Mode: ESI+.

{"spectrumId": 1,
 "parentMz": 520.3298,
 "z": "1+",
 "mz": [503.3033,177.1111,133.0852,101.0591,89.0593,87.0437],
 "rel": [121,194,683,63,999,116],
 "ion": ["C22H47O12+ loss of NH3","C8H17O4+","C6H13O3+","","C4H9O2+","C4H7O2+"]}
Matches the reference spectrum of undecaethylene glycol. Formula C22H46O12, ion [M+NH4]+, structure C(CO)OCCOCCOCCOCCOCCOCCOCCOCCOCCOCCO. tR 4.2 min.

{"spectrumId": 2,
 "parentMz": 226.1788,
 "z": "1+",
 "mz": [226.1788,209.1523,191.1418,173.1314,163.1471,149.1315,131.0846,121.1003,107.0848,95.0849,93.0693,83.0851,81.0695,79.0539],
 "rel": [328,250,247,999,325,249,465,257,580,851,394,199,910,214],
 "ion": ["precursor","C13H21O2+ loss of NH3","C13H19O+ loss of H2O + NH3","C13H17+ loss of 2 H2O + NH3","C12H19+ loss of CH5NO2","C11H17+ loss of C2H7NO2","C10H11+ loss of C3H13NO2","C9H13+ loss of C4H11NO2","C8H11+ loss of C5H13NO2","C7H11+ loss of C6H13NO2","C7H9+ loss of C6H15NO2","C6H11+ loss of C7H13NO2","C6H9+ loss of C7H15NO2","C6H7+ loss of C7H17NO2"]}
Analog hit: Brassylic acid | O=C(O)CCCCCCCCCCCC(=O)O | [M+H-H2O]+ | delta -0.9840 | +HN -O. That gives C13H24NO2+. Probably O replaced by NH (such as acid to amide); the site is not known. The link is tentative. tR 11.2 min.

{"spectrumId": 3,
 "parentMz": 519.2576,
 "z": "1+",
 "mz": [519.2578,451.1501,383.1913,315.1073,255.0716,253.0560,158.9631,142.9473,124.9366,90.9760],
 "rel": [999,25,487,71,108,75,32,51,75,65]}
Unassigned. tR 13.1 min.

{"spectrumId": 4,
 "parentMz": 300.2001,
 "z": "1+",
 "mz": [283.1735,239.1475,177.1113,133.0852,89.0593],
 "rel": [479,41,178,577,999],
 "ion": ["C12H27O7+ loss of NH3","C10H23O6+ loss of C2H7NO","","C6H13O3+ loss of C6H17NO4","C4H9O2+"]}
[M+NH4]+ of C12H26O7: Hexaethylene glycol, OCCOCCOCCOCCOCCOCCO. (p = 0.95). tR 2.9 min.
Structure candidates for C12H26O7 [M+NH4]+, most likely first: Hexaethylene glycol, OCCOCCOCCOCCOCCOCCO 95%; none of these 5%

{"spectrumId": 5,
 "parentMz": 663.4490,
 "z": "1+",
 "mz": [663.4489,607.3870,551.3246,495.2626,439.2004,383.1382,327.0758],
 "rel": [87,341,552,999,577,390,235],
 "ion": ["precursor","C38H56O4P+ loss of C4H8","C34H48O4P+ loss of C8H16","C30H40O4P+ loss of C12H24","C26H32O4P+","C22H24O4P+",""]}
C42H63O4P, seen as [M+H]+. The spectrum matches Tris(2,4-di-tert-butylphenyl)phosphate, c1cc(C(C)(C)C)cc(C(C)(C)C)c1OP(=O)(Oc1ccc(C(C)(C)C)cc1C(C)(C)C)Oc1ccc(C(C)(C)C)cc1C(C)(C)C (MSI level 2). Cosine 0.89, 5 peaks. tR 11.9 min.

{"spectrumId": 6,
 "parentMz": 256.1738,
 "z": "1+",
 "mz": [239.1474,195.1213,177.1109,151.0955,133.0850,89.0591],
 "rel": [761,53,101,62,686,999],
 "ion": ["C10H23O6+ loss of NH3","C8H19O5+ loss of C2H7NO","C8H17O4+ loss of C2H9NO2","C6H15O4+ loss of C4H11NO2","C6H13O3+ loss of C4H13NO3","C4H9O2+ loss of C6H17NO4"]}
[M+NH4]+ of C10H22O6: pentaethylene glycol, OCCOCCOCCOCCOCCO. Class: Organooxygen compounds. (p = 0.91). tR 2.4 min.
Structure candidates for C10H22O6 [M+NH4]+, most likely first: pentaethylene glycol, OCCOCCOCCOCCOCCO 91%; none of these 9%

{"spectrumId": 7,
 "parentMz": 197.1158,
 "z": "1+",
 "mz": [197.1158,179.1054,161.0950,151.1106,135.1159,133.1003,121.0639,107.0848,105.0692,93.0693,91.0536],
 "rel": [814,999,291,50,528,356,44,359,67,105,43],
 "ion": ["precursor","C11H15O2+ loss of H2O","C11H13O+ loss of 2 H2O","C10H15O+ loss of CH2O2","C10H15+ loss of CH2O3","C10H13+ loss of CH2O2 + H2O","C8H9O+ loss of C3H8O2","C8H11+ loss of C3H6O3","C8H9+ loss of C3H8O3","C7H9+ loss of C4H8O3","C7H7+ loss of C4H10O3"]}
[M+H]+ of Loliolide (C11H16O3); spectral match. CC1(C)CC(O)CC2(C)OC(=O)C=C12. tR 4.4 min.

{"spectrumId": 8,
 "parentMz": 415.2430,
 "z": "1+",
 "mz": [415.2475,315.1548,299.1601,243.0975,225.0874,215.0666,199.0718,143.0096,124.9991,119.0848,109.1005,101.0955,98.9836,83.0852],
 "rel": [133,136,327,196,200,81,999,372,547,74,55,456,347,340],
 "ion": ["precursor","C12H28O7P+ loss of C6H12O","C12H28O6P+ loss of C6H12O2","C8H20O6P+ loss of C10H20O2","C8H18O5P+ loss of C10H22O3","C6H16O6P+","C6H16O5P+","C2H8O5P+","C2H6O4P+","","","C6H13O+","H4O4P+","C6H11+"]}
[M+H]+ of C18H39O8P; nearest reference CCCCOCCOP(=O)(OCCOCCCC)OCCOCCC(C)O, or a close isomer. tR 9.2 min.

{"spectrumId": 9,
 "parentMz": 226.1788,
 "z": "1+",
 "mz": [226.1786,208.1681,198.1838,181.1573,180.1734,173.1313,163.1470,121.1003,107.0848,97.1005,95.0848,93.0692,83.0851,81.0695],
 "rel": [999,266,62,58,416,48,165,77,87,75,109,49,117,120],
 "ion": ["precursor","C13H22NO+ loss of H2O","","C12H21O+ loss of CH3NO","C12H22N+ loss of CH2O2","C13H17+ loss of 2 H2O + NH3","C12H19+ loss of CH5NO2","C9H13+ loss of C4H11NO2","C8H11+ loss of C5H13NO2","C7H13+ loss of C6H11NO2","C7H11+ loss of C6H13NO2","C7H9+ loss of C6H15NO2","C6H11+ loss of C7H13NO2","C6H9+ loss of C7H15NO2"]}
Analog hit: Brassylic acid | O=C(O)CCCCCCCCCCCC(=O)O | [M+H-H2O]+ | delta -0.9840 | +HN -O. That gives C13H24NO2+. Treat the relationship as a lead only. tR 7.1 min.

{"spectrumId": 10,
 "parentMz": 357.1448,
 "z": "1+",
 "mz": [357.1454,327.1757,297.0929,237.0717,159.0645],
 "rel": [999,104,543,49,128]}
Unassigned. tR 12.9 min.

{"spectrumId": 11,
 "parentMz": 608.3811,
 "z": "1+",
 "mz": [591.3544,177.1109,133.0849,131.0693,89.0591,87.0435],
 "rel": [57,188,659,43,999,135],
 "ion": ["C26H55O14+ loss of NH3","C8H17O4+","C6H13O3+","","C4H9O2+","C4H7O2+"]}
[M+NH4]+ of C26H54O14. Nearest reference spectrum HO-PEG13-OH, OCCOCCOCCOCCOCCOCCOCCOCCOCCOCCOCCOCCOCCO; the fit is partial, so an isomer is as likely. tR 4.4 min.

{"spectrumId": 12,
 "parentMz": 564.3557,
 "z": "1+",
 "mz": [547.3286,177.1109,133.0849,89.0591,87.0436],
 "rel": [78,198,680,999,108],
 "ion": ["C24H51O13+ loss of NH3","C8H17O4+","C6H13O3+","C4H9O2+","C4H7O2+"]}
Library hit: dodecaethylene glycol; C24H50O13; [M+NH4]+; OCCOCCOCCOCCOCCOCCOCCOCCOCCOCCOCCOCCO. tR 4.2 min.

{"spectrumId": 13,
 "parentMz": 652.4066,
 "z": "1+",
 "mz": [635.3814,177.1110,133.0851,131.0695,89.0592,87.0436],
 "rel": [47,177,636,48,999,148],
 "ion": ["","C8H17O4+","C6H13O3+","C6H11O3+","C4H9O2+","C4H7O2+"]}
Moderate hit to HO-PEG14-OH, OCCOCCOCCOCCOCCOCCOCCOCCOCCOCCOCCOCCOCCOCCO; C28H58O15 as [M+NH4]+. The formula is firmer than the structure. tR 4.6 min.

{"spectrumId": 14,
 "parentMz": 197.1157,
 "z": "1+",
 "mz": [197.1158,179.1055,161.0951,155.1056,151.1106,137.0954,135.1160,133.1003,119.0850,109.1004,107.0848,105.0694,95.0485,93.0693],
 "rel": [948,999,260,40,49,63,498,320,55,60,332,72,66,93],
 "ion": ["precursor","C11H15O2+ loss of H2O","C11H13O+ loss of 2 H2O","","C10H15O+ loss of CH2O2","C9H13O+ loss of C2H4O2","C10H15+ loss of CH2O3","C10H13+ loss of CH2O2 + H2O","C9H11+ loss of C2H6O3","C8H13+ loss of C3H4O3","C8H11+ loss of C3H6O3","C8H9+ loss of C3H8O3","C6H7O+ loss of C5H10O2","C7H9+ loss of C4H8O3"]}
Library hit: Loliolide; C11H16O3; [M+H]+; CC1(C)CC(O)CC2(C)OC(=O)C=C12. tR 14.4 min.

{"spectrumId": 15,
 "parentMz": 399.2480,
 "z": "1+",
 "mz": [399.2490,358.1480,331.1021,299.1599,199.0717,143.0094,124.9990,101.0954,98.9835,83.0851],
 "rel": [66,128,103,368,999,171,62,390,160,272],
 "ion": ["precursor","","","C12H28O6P+ loss of C6H12O","C6H16O5P+","C2H8O5P+","C2H6O4P+","C6H13O+","H4O4P+","C6H11+"]}
C18H39O7P, [M+H]+: Tri(butoxyethyl)phosphate or an isomer (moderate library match). CCCCOCCOP(=O)(OCCOCCCC)OCCOCCCC. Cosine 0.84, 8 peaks. tR 12.5 min.

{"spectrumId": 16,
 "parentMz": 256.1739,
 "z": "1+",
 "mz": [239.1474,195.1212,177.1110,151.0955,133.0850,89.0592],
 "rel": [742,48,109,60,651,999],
 "ion": ["C10H23O6+ loss of NH3","C8H19O5+ loss of C2H7NO","C8H17O4+ loss of C2H9NO2","C6H15O4+ loss of C4H11NO2","C6H13O3+ loss of C4H13NO3","C4H9O2+ loss of C6H17NO4"]}
[M+NH4]+ of C10H22O6: pentaethylene glycol, OCCOCCOCCOCCOCCO. Class: Organooxygen compounds. (p = 0.91). tR 2.0 min.
Structure candidates for C10H22O6 [M+NH4]+, most likely first: pentaethylene glycol, OCCOCCOCCOCCOCCO 91%; none of these 9%

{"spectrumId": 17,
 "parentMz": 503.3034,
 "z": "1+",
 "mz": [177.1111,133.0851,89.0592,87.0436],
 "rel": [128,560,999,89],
 "ion": ["C8H17O4+","C6H13O3+","C4H9O2+","C4H7O2+"]}
Level 2: undecaethylene glycol | C22H46O12 | [M+H]+ | C(O)COCCOCCOCCOCCOCCOCCOCCOCCOCCOCCO. tR 4.1 min.

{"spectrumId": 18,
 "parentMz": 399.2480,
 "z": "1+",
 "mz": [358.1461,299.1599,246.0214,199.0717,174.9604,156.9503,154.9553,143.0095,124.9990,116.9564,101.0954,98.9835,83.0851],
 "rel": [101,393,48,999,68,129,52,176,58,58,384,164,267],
 "ion": ["","C12H28O6P+ loss of C6H12O","","C6H16O5P+","","","","C2H8O5P+","C2H6O4P+","","C6H13O+","H4O4P+","C6H11+"]}
C18H39O7P, [M+H]+: Tri(butoxyethyl)phosphate or an isomer (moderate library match). CCCCOCCOP(=O)(OCCOCCCC)OCCOCCCC. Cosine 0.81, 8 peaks. tR 10.8 min.

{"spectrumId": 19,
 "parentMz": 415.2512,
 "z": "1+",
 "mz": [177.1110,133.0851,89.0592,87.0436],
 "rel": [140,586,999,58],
 "ion": ["C8H17O4+","C6H13O3+","C4H9O2+","C4H7O2+"]}
Tentative: Nonaethylene glycol (C18H38O10, [M+H]+), OCCOCCOCCOCCOCCOCCOCCOCCOCCO, or a close isomer. tR 3.7 min.

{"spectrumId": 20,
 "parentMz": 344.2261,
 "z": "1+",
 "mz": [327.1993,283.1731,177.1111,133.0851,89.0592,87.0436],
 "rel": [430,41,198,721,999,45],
 "ion": ["C14H31O8+ loss of NH3","C12H27O7+ loss of C2H7NO","C8H17O4+ loss of C6H17NO4","C6H13O3+","C4H9O2+","C4H7O2+"]}
[M+NH4]+ of C14H30O8: heptaethylene glycol, OCCOCCOCCOCCOCCOCCOCCO. Class: Organooxygen compounds. (p = 0.96). tR 3.2 min.
Structure candidates for C14H30O8 [M+NH4]+, most likely first: heptaethylene glycol, OCCOCCOCCOCCOCCOCCOCCO 96%; none of these 4%

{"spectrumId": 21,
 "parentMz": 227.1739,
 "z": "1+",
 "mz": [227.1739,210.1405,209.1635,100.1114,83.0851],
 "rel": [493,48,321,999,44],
 "ion": ["precursor","","C12H21N2O+ loss of H2O","C6H14N+ loss of C6H9NO2","C6H11+ loss of C6H12N2O2"]}
Composition C12H23N2O2+; not identified further. (p = 1.00). tR 2.6 min.

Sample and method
Source given for the study: environmental samples
Instrument: Q Exactive
Preparation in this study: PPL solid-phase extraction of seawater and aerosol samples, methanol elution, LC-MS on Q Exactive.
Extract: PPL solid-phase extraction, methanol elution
Time: bloom 2B
Study: IIN - MART2018 Sea Spray Aerosol
Tags: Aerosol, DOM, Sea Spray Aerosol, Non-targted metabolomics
